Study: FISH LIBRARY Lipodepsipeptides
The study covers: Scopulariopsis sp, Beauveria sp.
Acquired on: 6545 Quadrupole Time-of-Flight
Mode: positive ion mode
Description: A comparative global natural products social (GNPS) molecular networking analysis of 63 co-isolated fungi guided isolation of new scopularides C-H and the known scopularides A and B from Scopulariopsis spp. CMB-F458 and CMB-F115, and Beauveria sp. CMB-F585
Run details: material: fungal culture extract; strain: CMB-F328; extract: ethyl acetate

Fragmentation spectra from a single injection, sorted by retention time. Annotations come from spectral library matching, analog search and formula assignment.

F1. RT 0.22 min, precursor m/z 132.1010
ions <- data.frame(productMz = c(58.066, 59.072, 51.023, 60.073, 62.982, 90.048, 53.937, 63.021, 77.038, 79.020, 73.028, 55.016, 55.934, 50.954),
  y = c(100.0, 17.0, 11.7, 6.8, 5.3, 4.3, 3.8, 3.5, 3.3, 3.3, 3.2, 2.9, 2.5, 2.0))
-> Ion formula C6H14NO2+; adduct and structure open.
Structure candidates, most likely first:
- Alanine betaine, CC(C(=O)[O-])[N+](C)(C)C as [M+H]+: 0.28
- (2-methoxy-2-oxoethyl)-trimethylazanium, COC(=O)C[N+](C)(C)C as [M]+: 0.06
- Beta-alanine betaine, C[N+](C)(C)CCC(=O)[O-] as [M+H]+: 0.05
- (3-hydroxy-2-oxopropyl)-trimethylazanium, C[N+](C)(C)CC(=O)CO as [M]+: 0.03
- not listed: 0.58
Peak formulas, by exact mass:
- 51.023 C4H3+ loss of C2H11NO2
- 58.066 C3H8N+ loss of C3H6O2

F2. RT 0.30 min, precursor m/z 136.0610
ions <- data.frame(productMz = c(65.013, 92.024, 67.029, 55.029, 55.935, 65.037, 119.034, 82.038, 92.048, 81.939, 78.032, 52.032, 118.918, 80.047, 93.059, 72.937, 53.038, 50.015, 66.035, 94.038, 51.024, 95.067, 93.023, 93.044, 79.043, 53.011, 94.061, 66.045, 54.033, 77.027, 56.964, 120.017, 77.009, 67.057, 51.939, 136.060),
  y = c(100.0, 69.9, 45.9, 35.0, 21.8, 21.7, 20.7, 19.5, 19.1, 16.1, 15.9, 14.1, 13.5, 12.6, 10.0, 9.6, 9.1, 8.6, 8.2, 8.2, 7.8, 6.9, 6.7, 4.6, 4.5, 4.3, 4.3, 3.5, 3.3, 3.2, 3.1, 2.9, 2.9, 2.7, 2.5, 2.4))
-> Level 3: C5H5N5 | [M+H]+ | Adenine or isomer | n1c[nH]c2ncnc(N)c12.
Peak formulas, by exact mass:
- 53.011 C2HN2+ loss of C3H5N3
- 55.029 C2H3N2+ loss of C3H3N3
- 65.013 C3HN2+ loss of C2H5N3
- 67.029 C3H3N2+ loss of C2H3N3
- 92.024 C4H2N3+ loss of CH4N2
- 94.038 C4H4N3+ loss of CH2N2
- 119.034 C5H3N4+ loss of NH3
- 136.060 C5H6N5+ precursor

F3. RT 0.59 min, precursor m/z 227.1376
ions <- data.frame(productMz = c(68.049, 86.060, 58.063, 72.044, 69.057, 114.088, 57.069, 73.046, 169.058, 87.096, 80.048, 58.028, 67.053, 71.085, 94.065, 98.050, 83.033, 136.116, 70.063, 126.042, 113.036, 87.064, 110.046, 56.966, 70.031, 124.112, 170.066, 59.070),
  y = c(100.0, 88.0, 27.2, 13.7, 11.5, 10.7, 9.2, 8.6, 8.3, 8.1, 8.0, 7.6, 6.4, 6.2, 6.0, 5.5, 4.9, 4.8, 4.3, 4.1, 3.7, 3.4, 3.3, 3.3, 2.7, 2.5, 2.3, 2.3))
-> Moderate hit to cyclo(L-Leu-L-4-Hyp), CC(C)CC1NC(=O)C2CC(O)CN2C1=O; C11H18N2O3 as [M+H]+. The formula is firmer than the structure.
Peak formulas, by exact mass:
- 58.028 C2H4NO+
- 58.063 C3H8N+
- 68.049 C4H6N+
- 72.044 C3H6NO+
- 80.048 C5H6N+
- 86.060 C4H8NO+
- 94.065 C6H8N+
- 113.036 C4H5N2O2+

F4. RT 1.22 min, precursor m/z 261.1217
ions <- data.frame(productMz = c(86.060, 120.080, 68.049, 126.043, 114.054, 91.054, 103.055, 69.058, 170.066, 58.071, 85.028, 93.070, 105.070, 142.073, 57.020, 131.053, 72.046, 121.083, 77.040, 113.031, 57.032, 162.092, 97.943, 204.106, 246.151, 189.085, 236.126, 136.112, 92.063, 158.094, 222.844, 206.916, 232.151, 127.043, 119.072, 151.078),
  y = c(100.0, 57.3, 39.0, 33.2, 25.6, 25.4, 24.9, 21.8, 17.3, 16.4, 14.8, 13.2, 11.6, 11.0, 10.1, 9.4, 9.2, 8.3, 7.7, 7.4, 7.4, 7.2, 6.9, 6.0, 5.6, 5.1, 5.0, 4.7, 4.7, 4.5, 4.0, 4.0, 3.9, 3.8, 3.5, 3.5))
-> Ion C14H17N2O3+, likely [M+H]+ of C14H16N2O3; structure open.
Structure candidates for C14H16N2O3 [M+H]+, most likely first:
- cyclo(Phe-4-Hyp), O=C1C(Cc2ccccc2)N=C(O)C2CC(O)CN12: 0.43
- cyclo(-L-Phe-D-6-Hyp), O=C1C(Cc2ccccc2)N=C(O)C2(O)CCCN12: 0.21
- O=C1NC(Cc2ccccc2)C(=O)N2CCC(O)C12: 0.07
- 3S-hydroxylcyclo(S-Pro-S-Phe), O=C1NC(Cc2ccccc2)C(=O)N2C(O)CCC12: 0.06
- not listed: 0.23
Peak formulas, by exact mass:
- 57.032 C3H5O+
- 68.049 C4H6N+
- 72.046 C3H6NO+
- 77.040 C6H5+
- 85.028 C4H5O2+
- 86.060 C4H8NO+
- 91.054 C7H7+
- 93.070 C7H9+
- 103.055 C8H7+
- 105.070 C8H9+
- 114.054 C5H8NO2+
- 120.080 C8H10N+
- 136.112 C9H14N+
- 158.094 C11H12N+
- 162.092 C10H12NO+ loss of C4H5NO2

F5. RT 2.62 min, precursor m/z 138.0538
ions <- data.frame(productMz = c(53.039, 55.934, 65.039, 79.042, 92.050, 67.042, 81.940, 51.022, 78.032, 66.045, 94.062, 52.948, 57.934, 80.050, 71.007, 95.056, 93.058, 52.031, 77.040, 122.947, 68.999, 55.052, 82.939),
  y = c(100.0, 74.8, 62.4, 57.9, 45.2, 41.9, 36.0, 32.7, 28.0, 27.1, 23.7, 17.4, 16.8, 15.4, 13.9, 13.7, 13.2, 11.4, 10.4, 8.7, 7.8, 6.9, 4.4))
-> Ion formula C7H8NO2+; adduct and structure open. Class: Pyridines and derivatives.
Peak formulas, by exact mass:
- 51.022 C4H3+ loss of C3H5NO2
- 53.039 C4H5+ loss of C3H3NO2
- 65.039 C5H5+ loss of C2H3NO2
- 77.040 C6H5+ loss of CH3NO2
- 78.032 C5H4N+ loss of C2H4O2
- 80.050 C5H6N+ loss of C2H2O2
- 92.050 C6H6N+ loss of CH2O2

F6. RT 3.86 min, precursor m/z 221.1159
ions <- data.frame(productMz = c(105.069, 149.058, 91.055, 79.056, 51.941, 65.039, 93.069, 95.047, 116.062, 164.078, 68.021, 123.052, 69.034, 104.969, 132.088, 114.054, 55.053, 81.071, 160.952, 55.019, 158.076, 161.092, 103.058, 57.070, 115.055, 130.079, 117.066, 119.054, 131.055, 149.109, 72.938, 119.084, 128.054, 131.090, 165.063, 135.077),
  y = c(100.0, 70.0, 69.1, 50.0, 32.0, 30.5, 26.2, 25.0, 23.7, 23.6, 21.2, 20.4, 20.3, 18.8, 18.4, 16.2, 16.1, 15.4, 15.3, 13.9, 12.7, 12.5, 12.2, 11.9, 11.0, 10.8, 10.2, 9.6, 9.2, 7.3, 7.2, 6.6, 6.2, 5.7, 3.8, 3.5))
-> Ion formula C13H17O3+; adduct and structure open.
Peak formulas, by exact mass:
- 55.019 C3H3O+
- 55.053 C4H7+
- 57.070 C4H9+
- 65.039 C5H5+
- 69.034 C4H5O+
- 81.071 C6H9+
- 91.055 C7H7+
- 93.069 C7H9+
- 95.047 C6H7O+
- 105.069 C8H9+
- 115.055 C9H7+
- 119.084 C9H11+
- 149.058 C9H9O2+ loss of C4H8O

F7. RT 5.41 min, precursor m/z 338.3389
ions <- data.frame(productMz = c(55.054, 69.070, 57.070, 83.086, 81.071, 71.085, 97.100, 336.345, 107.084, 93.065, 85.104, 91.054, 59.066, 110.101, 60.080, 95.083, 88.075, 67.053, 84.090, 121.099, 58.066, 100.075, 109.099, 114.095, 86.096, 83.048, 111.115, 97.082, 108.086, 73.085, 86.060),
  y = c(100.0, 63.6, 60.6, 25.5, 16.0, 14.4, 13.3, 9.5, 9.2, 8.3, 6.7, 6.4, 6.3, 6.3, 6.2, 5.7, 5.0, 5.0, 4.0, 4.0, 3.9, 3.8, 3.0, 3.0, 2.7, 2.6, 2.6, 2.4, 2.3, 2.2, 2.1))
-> Ion formula C22H44NO+; adduct and structure open. Class: Fatty Acyls.
Peak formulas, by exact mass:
- 55.054 C4H7+
- 57.070 C4H9+
- 60.080 C3H10N+
- 67.053 C5H7+
- 69.070 C5H9+
- 71.085 C5H11+
- 81.071 C6H9+
- 83.086 C6H11+
- 88.075 C4H10NO+
- 91.054 C7H7+
- 97.100 C7H13+
- 107.084 C8H11+

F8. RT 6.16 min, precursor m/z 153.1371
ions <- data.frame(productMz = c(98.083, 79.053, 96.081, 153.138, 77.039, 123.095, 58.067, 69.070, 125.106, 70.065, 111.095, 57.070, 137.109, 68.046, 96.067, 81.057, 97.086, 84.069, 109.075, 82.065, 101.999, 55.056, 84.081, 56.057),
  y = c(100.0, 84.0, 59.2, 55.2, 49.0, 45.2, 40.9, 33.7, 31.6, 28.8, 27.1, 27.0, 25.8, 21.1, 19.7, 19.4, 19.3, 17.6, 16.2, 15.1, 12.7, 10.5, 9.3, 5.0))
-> Ion formula C9H17N2+; adduct and structure open.
Peak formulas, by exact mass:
- 55.056 C4H7+ loss of C5H10N2
- 57.070 C4H9+ loss of C5H8N2
- 69.070 C5H9+ loss of C4H8N2
- 70.065 C4H8N+ loss of C5H9N
- 77.039 C6H5+ loss of C3H12N2
- 79.053 C6H7+ loss of C3H10N2
- 82.065 C5H8N+ loss of C4H9N
- 84.081 C5H10N+ loss of C4H7N
- 96.081 C6H10N+ loss of C3H7N
- 109.075 C6H9N2+ loss of C3H8
- 125.106 C7H13N2+ loss of C2H4
- 153.138 C9H17N2+ precursor

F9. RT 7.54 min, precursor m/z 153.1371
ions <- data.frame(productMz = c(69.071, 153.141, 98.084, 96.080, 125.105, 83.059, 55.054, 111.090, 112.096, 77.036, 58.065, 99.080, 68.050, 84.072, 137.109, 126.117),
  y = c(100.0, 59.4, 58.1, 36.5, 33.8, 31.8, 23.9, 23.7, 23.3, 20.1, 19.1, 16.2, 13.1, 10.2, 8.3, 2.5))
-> [M+H]+ of C9H16N2. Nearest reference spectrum 1,8-Diazabicyclo[5.4.0]undec-7-ene, C1CCC2=NCCCN2CC1; the fit is partial, so an isomer is as likely.
Peak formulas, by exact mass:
- 69.071 C5H9+ loss of C4H8N2
- 96.080 C6H10N+ loss of C3H7N
- 111.090 C6H11N2+ loss of C3H6
- 125.105 C7H13N2+ loss of C2H4
